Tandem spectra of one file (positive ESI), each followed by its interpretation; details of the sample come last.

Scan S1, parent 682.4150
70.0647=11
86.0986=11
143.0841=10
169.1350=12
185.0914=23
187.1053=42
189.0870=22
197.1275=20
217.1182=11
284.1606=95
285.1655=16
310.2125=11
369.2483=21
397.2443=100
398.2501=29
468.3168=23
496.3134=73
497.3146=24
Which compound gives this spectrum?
Likely formula C32H55N7O9 ([M+H]+, ion C32H56N7O9+). Estimated probability 0.95. Retention time: 194 s.

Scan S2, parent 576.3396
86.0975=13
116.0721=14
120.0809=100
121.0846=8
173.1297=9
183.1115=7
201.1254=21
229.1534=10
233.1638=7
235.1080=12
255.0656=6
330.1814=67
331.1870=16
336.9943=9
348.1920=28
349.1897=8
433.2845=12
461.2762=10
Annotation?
Likely formula C29H45N5O7 ([M+H]+, ion C29H46N5O7+). Class: Polypeptides. Estimated probability 0.98. Retention time: 234 s.
Ranked candidates for C29H45N5O7 [M+H]+: CCC(C)C(NC(=O)C(CC(C)C)NC(=O)C(CO)NC(=O)C(N)Cc1ccccc1)C(=O)N1CCCC1C(=O)O (in silico): 6%; CCC(C)C(NC(=O)C(N)Cc1ccccc1)C(=O)NC(CO)C(=O)NC(C(=O)N1CCCC1C(=O)O)C(C)CC (in silico): 4%; none of these: 90%

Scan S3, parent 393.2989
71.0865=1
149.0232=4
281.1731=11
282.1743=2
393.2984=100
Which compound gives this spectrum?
The ion is C22H42NaO4+. Estimated probability 0.92. Retention time: 550 s.
Ranked candidates for C22H42O4 [M+Na]+: Di(2-ethylhexyl) adipate, CCCCC(CC)COC(=O)CCCCC(=O)OCC(CC)CCCC: 44%; Dioctyl adipate, CCCCCCCCOC(=O)CCCCC(=O)OCCCCCCCC: 20%; bis(6-methylheptyl) hexanedioate, CC(C)CCCCCOC(=O)CCCCC(=O)OCCCCCC(C)C: 5%; none of these: 31%

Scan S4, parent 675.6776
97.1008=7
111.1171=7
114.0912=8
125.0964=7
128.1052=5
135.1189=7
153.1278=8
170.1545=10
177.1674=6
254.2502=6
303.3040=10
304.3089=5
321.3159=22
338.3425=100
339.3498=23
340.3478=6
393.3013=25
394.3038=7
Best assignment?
The ion is C44H87N2O2+. Class: Fatty Acyls. Estimated probability 0.99. Retention time: 552 s.

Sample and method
Organism: Acinonyx jubatus
Mass spectrometer: maXis
Sample metadata: material: feces; health: healthy
Title: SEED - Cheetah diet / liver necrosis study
Keywords: cheetah, liver, diet, food, fecal
